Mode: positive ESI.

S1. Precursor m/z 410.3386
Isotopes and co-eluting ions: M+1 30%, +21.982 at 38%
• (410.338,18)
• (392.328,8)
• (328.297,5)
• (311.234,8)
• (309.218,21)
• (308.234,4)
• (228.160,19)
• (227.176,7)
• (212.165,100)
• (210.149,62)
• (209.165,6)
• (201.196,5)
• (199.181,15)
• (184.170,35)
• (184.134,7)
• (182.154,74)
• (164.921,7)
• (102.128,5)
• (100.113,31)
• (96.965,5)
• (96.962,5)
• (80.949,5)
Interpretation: Ion formula probably C23H44N3O3+. tR 1.0 min. Collision energy 27.5.
Fragment ions: 410.338 C23H44N3O3+ precursor | 392.328 C23H42N3O2+ loss of H2O | 328.297 C18H38N3O2+ loss of C5H6O | 311.234 C17H31N2O3+ loss of C6H13N | 309.218 C17H29N2O3+ | 308.234 C17H30N3O2+ | 228.160 C12H22NO3+ | 227.176 C12H23N2O2+ | 212.165 C12H22NO2+ | 210.149 C12H20NO2+ | 209.165 C12H21N2O+ | 201.196 C11H25N2O+ | 199.181 C11H23N2O+ | 184.170 C11H22NO+ | 184.134 C10H18NO2+ | 182.154 C11H20NO+ | 102.128 C6H16N+ | 100.113 C6H14N+

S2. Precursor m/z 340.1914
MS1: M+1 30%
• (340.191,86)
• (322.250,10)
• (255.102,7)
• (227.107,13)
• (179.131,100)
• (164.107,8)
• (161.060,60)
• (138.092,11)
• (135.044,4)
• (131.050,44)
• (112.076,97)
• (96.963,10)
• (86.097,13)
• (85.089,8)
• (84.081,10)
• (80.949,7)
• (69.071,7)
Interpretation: The ion is C21H26NO3+. Class: Benzodioxoles. tR 1.5 min. Collision energy 27.5.
Fragment ions: 340.191 C21H26NO3+ precursor | 255.102 C16H15O3+ loss of C5H11N | 227.107 C15H15O2+ | 179.131 C11H17NO+• | 164.107 C10H14NO+ | 161.060 C10H9O2+ | 138.092 C8H12NO+ | 135.044 C8H7O2+ | 131.050 C9H7O+ | 112.076 C6H10NO+ | 86.097 C5H12N+ | 84.081 C5H10N+ | 69.071 C5H9+

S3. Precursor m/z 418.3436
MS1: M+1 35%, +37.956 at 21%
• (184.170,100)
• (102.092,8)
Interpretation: Ion formula probably C25H44N3O2+. tR 0.9 min. Collision energy 27.5.
Fragment ions: 184.170 C11H22NO+ | 102.092 C5H12NO+

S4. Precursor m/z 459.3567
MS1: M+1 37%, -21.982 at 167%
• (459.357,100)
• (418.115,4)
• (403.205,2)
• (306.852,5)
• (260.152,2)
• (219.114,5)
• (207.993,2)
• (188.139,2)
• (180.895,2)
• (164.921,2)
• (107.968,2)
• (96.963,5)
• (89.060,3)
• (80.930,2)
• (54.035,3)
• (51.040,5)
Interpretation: No annotation. tR 1.6 min. Collision energy 27.5.

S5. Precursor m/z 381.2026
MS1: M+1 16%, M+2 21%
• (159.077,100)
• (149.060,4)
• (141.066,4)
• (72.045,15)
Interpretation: Ion C19H29N2O6+, likely [M+H]+ of C19H28N2O6; structure open. tR 1.1 min. Collision energy 27.5.
Fragment ions: 159.077 C6H11N2O3+ | 149.060 C9H9O2+ | 141.066 C6H9N2O2+ | 72.045 C3H6NO+

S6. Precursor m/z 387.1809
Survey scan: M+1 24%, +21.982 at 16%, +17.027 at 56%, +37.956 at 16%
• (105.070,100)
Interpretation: The ion is C22H27O6+. tR 1.1 min. Collision energy 27.5.
Fragment ions: 105.070 C8H9+

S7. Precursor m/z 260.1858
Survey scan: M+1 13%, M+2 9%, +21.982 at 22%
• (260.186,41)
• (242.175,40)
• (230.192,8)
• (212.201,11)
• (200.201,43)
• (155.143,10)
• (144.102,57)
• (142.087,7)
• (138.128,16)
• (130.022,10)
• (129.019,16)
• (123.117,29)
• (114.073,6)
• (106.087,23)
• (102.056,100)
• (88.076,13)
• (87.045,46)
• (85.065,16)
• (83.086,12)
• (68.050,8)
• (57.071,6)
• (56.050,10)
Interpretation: Ion formula probably C13H26NO4+. tR 0.9 min. Collision energy 27.5.
Fragment ions: 260.186 C13H26NO4+ precursor | 242.175 C13H24NO3+ loss of H2O | 155.143 C10H19O+ | 144.102 C7H14NO2+ | 142.087 C7H12NO2+ | 138.128 C9H16N+ | 129.019 C5H5O4+ | 123.117 C9H15+ | 106.087 C4H12NO2+ | 102.056 C4H8NO2+ | 88.076 C4H10NO+ | 87.045 C4H7O2+ | 85.065 C5H9O+ | 83.086 C6H11+ | 68.050 C4H6N+ | 57.071 C4H9+ | 56.050 C3H6N+

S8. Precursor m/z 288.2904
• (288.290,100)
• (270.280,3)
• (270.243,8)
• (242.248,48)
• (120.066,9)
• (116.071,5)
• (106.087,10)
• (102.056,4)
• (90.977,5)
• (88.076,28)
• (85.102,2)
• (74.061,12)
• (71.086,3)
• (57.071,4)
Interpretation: The ion is C17H38NO2+. tR 1.3 min. Collision energy 27.5.
Fragment ions: 288.290 C17H38NO2+ precursor | 270.280 C17H36NO+ loss of H2O | 242.248 C15H32NO+ loss of C2H6O | 85.102 C6H13+ | 71.086 C5H11+ | 57.071 C4H9+

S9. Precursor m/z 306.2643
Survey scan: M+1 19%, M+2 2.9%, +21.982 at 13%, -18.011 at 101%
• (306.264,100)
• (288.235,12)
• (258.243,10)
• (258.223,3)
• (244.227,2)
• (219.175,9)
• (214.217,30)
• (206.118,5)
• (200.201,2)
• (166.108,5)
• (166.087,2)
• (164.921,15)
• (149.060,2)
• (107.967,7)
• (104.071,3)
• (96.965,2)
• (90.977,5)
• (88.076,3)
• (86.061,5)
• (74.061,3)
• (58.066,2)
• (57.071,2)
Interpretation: The ion is C16H36NO4+. Another ion of the same compound would help confirm this. tR 1.0 min. Collision energy 27.5.
Fragment ions: 306.264 C16H36NO4+ precursor | 258.243 C15H32NO2+ loss of CH4O2 | 244.227 C14H30NO2+ loss of C2H6O2 | 214.217 C13H28NO+ loss of C3H8O3 | 200.201 C12H26NO+ | 166.108 C6H16NO4+ | 104.071 C4H10NO2+ | 88.076 C4H10NO+ | 86.061 C4H8NO+ | 74.061 C3H8NO+ | 58.066 C3H8N+ | 57.071 C4H9+

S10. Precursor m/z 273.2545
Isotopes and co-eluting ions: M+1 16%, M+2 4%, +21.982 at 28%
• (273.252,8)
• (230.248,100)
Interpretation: The ion is C15H33N2O2+. Class: Carboxylic acids and derivatives. tR 2.1 min. Collision energy 27.5.
Fragment ions: 273.252 C15H33N2O2+ precursor | 230.248 C14H32NO+ loss of HNCO

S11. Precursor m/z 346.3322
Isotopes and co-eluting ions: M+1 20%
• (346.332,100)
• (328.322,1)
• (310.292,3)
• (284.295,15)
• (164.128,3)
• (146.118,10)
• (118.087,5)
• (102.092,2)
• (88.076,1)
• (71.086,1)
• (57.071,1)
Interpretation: Ion C20H44NO3+, likely [M+H]+ of C20H43NO3; structure open. tR 1.6 min. Collision energy 27.5.
Ranked candidates for C20H43NO3 [M+H]+: CCCCCCCCCCCCCOCCCN(CCO)CCO (in silico) (0.12) | CC(C)CCCCCCCCCCOCCCN(CCO)CCO (0.09) | not listed (0.79)
Fragment ions: 346.332 C20H44NO3+ precursor | 328.322 C20H42NO2+ loss of H2O | 284.295 C18H38NO+ loss of C2H6O2 | 164.128 C7H18NO3+ | 146.118 C7H16NO2+ | 118.087 C5H12NO2+ | 102.092 C5H12NO+ | 88.076 C4H10NO+ | 71.086 C5H11+ | 57.071 C4H9+

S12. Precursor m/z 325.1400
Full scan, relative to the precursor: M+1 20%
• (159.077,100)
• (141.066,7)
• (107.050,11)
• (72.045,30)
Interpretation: Ion formula probably C15H21N2O6+. tR 1.1 min. Collision energy 27.5.
Fragment ions: 159.077 C6H11N2O3+ | 141.066 C6H9N2O2+ | 107.050 C7H7O+ | 72.045 C3H6NO+

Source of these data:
Organism or sample type: Homo sapiens
Instrument: Thermo Q Exactive Orbitrap
Material: adipose tissue
Extract: acetonitrile phase (polar lipids)
Clinical group: healthy
This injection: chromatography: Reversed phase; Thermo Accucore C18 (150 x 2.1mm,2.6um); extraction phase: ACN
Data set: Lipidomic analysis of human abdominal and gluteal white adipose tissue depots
